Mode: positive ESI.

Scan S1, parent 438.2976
strong (>30%): 266.284 [C18H36N+]
medium (5-30%): 284.294 [C18H38NO+] 267.287 364.261 [C18H39NO4P+ loss of C3H6O2]
weak (<5%): 438.298 [precursor] 155.009 [C3H8O5P+] 285.298 420.287 [C21H43NO5P+ loss of H2O] 98.984 [H4O4P+]
What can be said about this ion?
Lipid LPE O-16:1 (C21H44NO6P, [M+H]+), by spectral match. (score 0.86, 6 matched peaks). It comes off at 397 s.

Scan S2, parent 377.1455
strong (>30%): 243.088 [C12H11N4O2+]
medium (5-30%): 172.086 [C10H10N3+] 377.145 [precursor] 216.077 244.089
weak (<5%): 359.134 [C17H19N4O5+ loss of H2O] 198.065 200.081 218.090 190.097
Which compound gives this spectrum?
Level 3: C17H20N4O6 | [M+H]+ | Riboflavin or isomer | C(O)C(O)C(O)C(O)Cn1c2nc(=O)nc(O)c-2nc2cc(C)c(C)cc21. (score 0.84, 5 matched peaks). It comes off at 167 s.

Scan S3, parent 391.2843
strong (>30%): 309.257 [C23H33+ loss of CH6O4] 145.101 [C11H13+] 355.264 [C24H35O2+ loss of 2 H2O]
medium (5-30%): 215.179 [C16H23+] 199.148 [C15H19+] 337.253 [C24H33O+ loss of 3 H2O] 213.163 310.262 227.180 [C17H23+] 147.116
What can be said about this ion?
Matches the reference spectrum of 12-Ketolithocholic acid. Formula C24H38O4, ion [M+H]+, structure CC(CCC(=O)O)C1CCC2C3CCC4CC(O)CCC4(C)C3CC(=O)C12C. Compound class: Steroids and steroid derivatives. It comes off at 339 s.

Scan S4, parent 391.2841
strong (>30%): 355.262 [C24H35O2+ loss of 2 H2O] 159.117 [C12H15+] 161.133 [C12H17+] 147.117 [C11H15+] 213.161 356.267 199.148 [C15H19+]
medium (5-30%): 133.102 [C10H13+] 173.132 [C13H17+] 135.117 [C10H15+]
Which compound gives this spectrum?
Ion C24H39O4+, likely [M+H]+ of C24H38O4; structure open. Class: Steroids and steroid derivatives. It comes off at 290 s.
Ranked candidates: 16% CC(CCC(=O)O)C1CCC2C3CC(=O)C4CC(O)CCC4(C)C3CCC12C as [M+H]+; 6% 3beta,7beta-Dihydroxychol-5-en-24-oic Acid, CC(CCC(=O)O)C1CCC2C3C(O)C=C4CC(O)CCC4(C)C3CCC12C as [M+H]+; 4% Muricholic acid, CC(CCC(=O)O)C1CCC2C3C(O)C(O)C4CC(O)CCC4(C)C3CCC12C as [M+H-H2O]+; 4% 12alpha-hydroxy-3-oxo-5beta-cholan-24-oate, CC(CCC(=O)O)C1CCC2C3CCC4CC(=O)CCC4(C)C3CC(O)C12C as [M+H]+; 70% not listed

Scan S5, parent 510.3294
strong (>30%): 213.123 [C10H17N2O3+]
medium (5-30%): 199.180 [C11H23N2O+] 227.173 169.096 [C8H13N2O2+] 116.069 141.103 [C7H13N2O+] 214.125 284.162
weak (<5%): 298.216 110.070
Best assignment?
Ion C25H44N5O6+, likely [M+H]+ of C25H43N5O6; structure open. It comes off at 179 s.

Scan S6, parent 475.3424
strong (>30%): 175.148 [C13H19+] 201.162 161.133 [C12H17+] 173.132 [C13H17+] 187.149 [C14H19+] 149.132 [C11H17+] 159.118
medium (5-30%): 121.101 [C9H13+] 233.155 393.315 [C28H41O+ loss of CH6O4]
Best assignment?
Ion C29H47O5+, likely [M+H]+ of C29H46O5; structure open. Class: Prenol lipids. It comes off at 342 s.

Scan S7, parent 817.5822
strong (>30%): 355.263 [C24H35O2+] 373.273 [C24H37O3+]
medium (5-30%): 356.266 374.276 337.252 [C24H33O+] 159.117 [C12H15+]
weak (<5%): 357.269 161.132 319.240 313.217
Annotation?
Ion formula C48H81O10+; adduct and structure open. Class: Steroids and steroid derivatives. It comes off at 289 s.
Ranked candidates for C24H40O5 [2M+H]+: 30% cholic acid, CC(CCC(=O)O)C1CCC2C3C(O)CC4CC(O)CCC4(C)C3CC(O)C12C; 70% not listed

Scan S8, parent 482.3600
strong (>30%): 184.073 [C5H15NO4P+] 104.107 [C5H14NO+]
medium (5-30%): 482.359 [precursor] 125.000 [C2H6O4P+] 480.345 181.026 86.097 [C5H12N+] 240.100 185.076
weak (<5%): 105.112
Annotation?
Tentative: LPC O-16:0 (C24H52NO6P, [M+H]+). Class: ether lysophosphatidylcholine. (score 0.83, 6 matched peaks). It comes off at 404 s.

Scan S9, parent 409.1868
strong (>30%): 188.071 [C11H10NO2+]
medium (5-30%): 146.061 [C9H8NO+] 189.075 205.098 [C11H13N2O2+]
weak (<5%): 170.061 [C11H8NO+] 132.080 147.062 159.092 118.065 144.081
Annotation?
Ion formula C22H25N4O4+; adduct and structure open. Class: Indoles and derivatives. It comes off at 51 s.
Ranked candidates for C11H12N2O2 [2M+H]+: 30% Tryptophan, NC(Cc1c[nH]c2ccccc12)C(=O)O; 70% not listed

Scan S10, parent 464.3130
strong (>30%): 292.300 [C20H38N+]
medium (5-30%): 310.310 [C20H40NO+] 293.303 311.314 464.313 [precursor] 155.010 [C3H8O5P+] 390.277 [C20H41NO4P+ loss of C3H6O2]
weak (<5%): 446.300 312.310
Identity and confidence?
Ion C23H47NO6P+, likely [M+H]+ of C23H46NO6P; structure open. Class: Glycerophospholipids. It comes off at 406 s.
Ranked candidates for C23H46NO6P [M+H]+: 14% CCCCCC=CCC=CCCCCCCCCNCCOP(=O)(O)OCC(O)CO (in silico); 86% not listed

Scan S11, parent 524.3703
strong (>30%): 184.073 [C5H15NO4P+]
medium (5-30%): 524.369 [precursor] 104.107 [C5H14NO+]
weak (<5%): 185.076 125.000 [C2H6O4P+] 506.360 [C26H53NO6P+ loss of H2O] 341.304 86.097 258.111
What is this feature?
Lipid: LPC 18:0 (C26H54NO7P, [M+H]+). It comes off at 431 s.

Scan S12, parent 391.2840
strong (>30%): 355.263 [C24H35O2+ loss of 2 H2O] 159.117 [C12H15+]
medium (5-30%): 133.101 [C10H13+] 199.148 [C15H19+] 173.132 [C13H17+] 337.251 213.164 [C16H21+] 145.101 [C11H13+] 356.265 161.132 [C12H17+]
Best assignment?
Ion formula C24H39O4+; adduct and structure open. It comes off at 299 s.

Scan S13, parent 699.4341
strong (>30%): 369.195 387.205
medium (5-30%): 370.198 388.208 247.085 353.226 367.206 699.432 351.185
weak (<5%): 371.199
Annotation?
No confident match or formula. It comes off at 284 s.

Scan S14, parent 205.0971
strong (>30%): 118.065 [C8H8N+ loss of C3H5NO2] 143.073 [C10H9N+•] 146.060 [C9H8NO+ loss of C2H5NO] 144.080 [C10H10N+ loss of CH3NO2]
medium (5-30%): 115.055 [C9H7+ loss of C2H6N2O2] 132.081 [C9H10N+ loss of C2H3NO2] 142.065 [C10H8N+ loss of CH5NO2] 170.060 [C11H8NO+ loss of H2O + NH3] 130.065 [C9H8N+ indolylmethyl (quinolinium)] 117.058 [C8H7N+•]
What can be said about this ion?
[M+H]+ of Tryptophan (C11H12N2O2); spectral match. NC(Cc1c[nH]c2ccccc12)C(=O)O. Class: Indoles and derivatives. It comes off at 52 s.

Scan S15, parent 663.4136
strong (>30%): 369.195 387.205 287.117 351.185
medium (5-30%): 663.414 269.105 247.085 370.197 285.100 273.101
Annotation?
Unknown. It comes off at 354 s.

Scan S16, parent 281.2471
strong (>30%): 95.086 [C7H11+] 109.102 [C8H13+] 133.100 119.086 [C9H11+] 107.085 [C8H11+] 147.117 [C11H15+] 105.070 [C8H9+] 93.072 121.102 [C9H13+] 161.131
Annotation?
Ion formula C18H33O2+; adduct and structure open. Class: Fatty Acyls. It comes off at 477 s.

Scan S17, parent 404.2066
strong (>30%): 105.070 [C8H9+] 121.065 [C8H9O+]
medium (5-30%): 93.070 [C7H9+] 111.044 [C6H7O2+] 106.075 129.055 [C6H9O3+] 122.067 91.054 [C7H7+] 147.065 [C6H11O4+]
weak (<5%): 119.048
Which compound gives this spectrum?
Ion C22H30NO6+, likely [M+NH4]+ of C22H26O6; structure open. It comes off at 316 s.
Ranked candidates for C22H26O6 [M+NH4]+: 46% Cc1ccc(C2OC3COC(c4ccc(C)cc4)OC3C(C(O)CO)O2)cc1; 8% Cc1ccc(C2OCC(C(O)C(O)C3COC(c4ccc(C)cc4)O3)O2)cc1; 5% Cc1ccccc1C1OC2COC(c3ccccc3C)OC2C(C(O)CO)O1; 5% Cc1ccc(C2OCC(C3OC(c4ccc(C)cc4)OC3C(O)CO)O2)cc1; 36% not listed

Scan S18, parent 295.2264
strong (>30%): 151.112 [C10H15O+] 163.111 [C11H15O+]
medium (5-30%): 119.086 [C9H11+] 277.218 153.126 91.053 [C7H7+] 95.086 [C7H11+] 93.071 135.117 [C10H15+] 165.126
Annotation?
Ion formula C18H31O3+; adduct and structure open. It comes off at 401 s.

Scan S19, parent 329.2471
strong (>30%): 131.086 [C10H11+] 119.086 [C9H11+] 145.101 [C11H13+] 133.101 [C10H13+] 147.117 [C11H15+] 159.117 [C12H15+] 91.055 [C7H7+] 105.071 [C8H9+] 173.133 [C13H17+] 329.248 [precursor]
Which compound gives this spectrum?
Ion formula C22H33O2+; adduct and structure open. Class: Fatty Acyls. It comes off at 468 s.

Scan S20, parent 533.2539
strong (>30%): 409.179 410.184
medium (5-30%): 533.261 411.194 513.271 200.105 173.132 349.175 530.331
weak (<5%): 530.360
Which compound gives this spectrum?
Unknown. It comes off at 271 s.

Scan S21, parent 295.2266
strong (>30%): 277.216 [C18H29O2+ loss of H2O] 133.099 151.111 [C10H15O+] 95.050 [C6H7O+] 165.126 [C11H17O+] 91.056 95.086 [C7H11+] 105.068 107.085 [C8H11+] 109.065 [C7H9O+]
Which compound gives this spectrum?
Ion formula C18H31O3+; adduct and structure open. It comes off at 409 s.

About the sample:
Organism: Mus musculus
Acquired on: impact
Material: caecum tissue
Health: healthy
Method: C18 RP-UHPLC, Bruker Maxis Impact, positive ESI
Extract: methanol-water (1:1)
Study: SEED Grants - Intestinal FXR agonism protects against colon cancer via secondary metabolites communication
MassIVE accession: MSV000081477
